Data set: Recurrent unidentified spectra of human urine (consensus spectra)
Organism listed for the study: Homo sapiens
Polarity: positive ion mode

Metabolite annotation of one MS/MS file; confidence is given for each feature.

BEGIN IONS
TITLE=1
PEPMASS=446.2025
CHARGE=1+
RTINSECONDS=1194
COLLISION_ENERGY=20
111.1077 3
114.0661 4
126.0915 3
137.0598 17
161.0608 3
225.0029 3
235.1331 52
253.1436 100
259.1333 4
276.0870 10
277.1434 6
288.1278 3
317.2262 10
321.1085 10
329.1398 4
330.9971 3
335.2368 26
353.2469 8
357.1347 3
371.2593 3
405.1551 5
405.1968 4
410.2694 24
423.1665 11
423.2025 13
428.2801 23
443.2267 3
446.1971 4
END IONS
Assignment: Fragments: 277.1434 C16H21O4+, 253.1436 C14H21O4+, 235.1331 C14H19O3+, 137.0598 C8H9O2+. Ion C20H32NO10+, likely [M+NH4]+ of C20H28O10; structure open.

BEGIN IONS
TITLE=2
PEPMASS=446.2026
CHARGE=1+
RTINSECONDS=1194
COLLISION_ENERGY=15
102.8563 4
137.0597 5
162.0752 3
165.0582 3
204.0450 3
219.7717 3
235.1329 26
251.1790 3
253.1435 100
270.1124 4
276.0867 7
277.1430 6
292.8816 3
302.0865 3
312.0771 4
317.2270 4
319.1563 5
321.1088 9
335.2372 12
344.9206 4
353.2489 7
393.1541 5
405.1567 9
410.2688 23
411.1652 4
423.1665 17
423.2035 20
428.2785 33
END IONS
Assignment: Ion C20H32NO10+, likely [M+NH4]+ of C20H28O10; structure open.

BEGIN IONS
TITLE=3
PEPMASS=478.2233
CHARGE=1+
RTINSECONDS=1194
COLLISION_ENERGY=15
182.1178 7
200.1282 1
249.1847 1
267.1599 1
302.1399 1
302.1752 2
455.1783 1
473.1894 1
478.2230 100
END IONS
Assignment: Fragments: 302.1752 C18H24NO3+, 302.1399 C17H20NO4+, 267.1599 C15H23O4+, 249.1847 C16H25O2+, 200.1282 C10H18NO3+, 182.1178 C10H16NO2+. The ion is C28H32NO6+.

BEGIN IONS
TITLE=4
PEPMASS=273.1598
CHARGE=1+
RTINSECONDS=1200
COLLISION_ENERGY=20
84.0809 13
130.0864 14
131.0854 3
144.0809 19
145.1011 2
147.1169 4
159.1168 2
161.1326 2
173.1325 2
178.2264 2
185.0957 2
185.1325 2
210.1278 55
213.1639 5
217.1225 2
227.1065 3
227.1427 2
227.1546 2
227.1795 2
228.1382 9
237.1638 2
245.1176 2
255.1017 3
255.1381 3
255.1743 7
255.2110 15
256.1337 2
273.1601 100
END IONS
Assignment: Ion C16H21N2O2+, likely [M+H]+ of C16H20N2O2; structure open.

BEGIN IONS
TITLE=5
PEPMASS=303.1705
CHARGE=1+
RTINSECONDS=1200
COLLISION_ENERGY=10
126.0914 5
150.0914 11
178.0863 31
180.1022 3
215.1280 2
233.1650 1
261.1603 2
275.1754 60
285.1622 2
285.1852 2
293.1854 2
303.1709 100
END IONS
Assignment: Ion C17H23N2O3+, likely [M+H]+ of C17H22N2O3; structure open.

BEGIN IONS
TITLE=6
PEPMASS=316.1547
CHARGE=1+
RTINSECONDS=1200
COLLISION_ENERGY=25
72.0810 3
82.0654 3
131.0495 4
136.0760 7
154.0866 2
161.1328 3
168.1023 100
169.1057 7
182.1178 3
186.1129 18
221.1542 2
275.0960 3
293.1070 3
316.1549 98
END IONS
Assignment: Fragment formulas: 168.1023 C9H14NO2+, 136.0760 C8H10NO+, 131.0495 C9H7O+. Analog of Norcocaine (COC(=O)C1C2CCC(CC1OC(=O)c1ccccc1)N2); mass difference +26.0157, +C2H2. Ion C18H22NO4+, neutral C18H21NO4. Most simply C2H2 more (two carbons and a double bond), position undetermined. The link is tentative.

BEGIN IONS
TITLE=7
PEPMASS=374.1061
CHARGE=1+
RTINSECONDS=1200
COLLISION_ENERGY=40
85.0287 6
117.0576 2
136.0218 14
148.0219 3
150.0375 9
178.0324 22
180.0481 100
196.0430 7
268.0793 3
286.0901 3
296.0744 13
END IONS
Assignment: Peaks explained: 296.0744 C17H14NO2S+, 196.0430 C9H10NO2S+, 180.0481 C9H10NOS+, 178.0324 C9H8NOS+, 150.0375 C8H8NS+, 136.0218 C7H6NS+. The ion is C19H20NO5S+.

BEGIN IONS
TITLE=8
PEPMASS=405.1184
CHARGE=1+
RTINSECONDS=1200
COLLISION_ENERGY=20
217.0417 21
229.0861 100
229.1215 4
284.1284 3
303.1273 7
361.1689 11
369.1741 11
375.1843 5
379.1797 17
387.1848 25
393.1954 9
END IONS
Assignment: Ion C20H21O9+, likely [M+H]+ of C20H20O9; structure open.

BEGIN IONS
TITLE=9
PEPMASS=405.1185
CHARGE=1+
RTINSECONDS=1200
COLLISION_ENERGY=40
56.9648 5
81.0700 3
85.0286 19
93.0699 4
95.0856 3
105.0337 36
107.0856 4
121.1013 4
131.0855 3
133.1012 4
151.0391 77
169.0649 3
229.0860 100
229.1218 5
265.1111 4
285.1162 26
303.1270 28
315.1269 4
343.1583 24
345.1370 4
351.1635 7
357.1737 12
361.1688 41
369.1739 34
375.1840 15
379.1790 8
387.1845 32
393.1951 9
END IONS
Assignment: Ion C20H21O9+, likely [M+H]+ of C20H20O9; structure open.

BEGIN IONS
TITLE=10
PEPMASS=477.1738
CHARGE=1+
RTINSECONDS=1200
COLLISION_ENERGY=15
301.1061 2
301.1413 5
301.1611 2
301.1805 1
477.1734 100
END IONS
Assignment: The ion is C22H30NaO10+.

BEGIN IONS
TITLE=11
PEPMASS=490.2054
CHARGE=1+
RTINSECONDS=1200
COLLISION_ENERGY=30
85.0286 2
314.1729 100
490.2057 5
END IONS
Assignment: The ion is C23H33NNaO9+.

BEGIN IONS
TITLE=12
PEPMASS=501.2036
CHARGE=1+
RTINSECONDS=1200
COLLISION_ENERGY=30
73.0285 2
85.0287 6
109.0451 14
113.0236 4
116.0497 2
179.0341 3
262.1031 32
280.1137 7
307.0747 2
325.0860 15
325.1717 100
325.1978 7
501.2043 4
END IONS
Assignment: Fragments: 325.1717 C20H22FN2O+, 280.1137 C18H15FNO+, 262.1031 C18H13FN+, 113.0236 C5H5O3+, 109.0451 C7H6F+, 85.0287 C4H5O2+. Ion C26H30FN2O7+, likely [M+H]+ of C26H29FN2O7; structure open.
Chance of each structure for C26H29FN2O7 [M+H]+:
CN(C)CCC=C(c1ccc(F)cc1)c1ccc(C#N)cc1COC1OC(C(=O)O)C(O)C(O)C1O (in silico), p=0.09
CCN(CCCC1(c2ccc(F)cc2)OCc2cc(C#N)ccc21)C1OC(C(=O)O)C(O)C(O)C1O (in silico), p=0.03
C[N+](C)(CCCC1(c2ccc(F)cc2)OCc2cc(C#N)ccc21)C1OC(C(=O)[O-])C(O)C(O)C1O (in silico), p=0.03
other, p=0.85
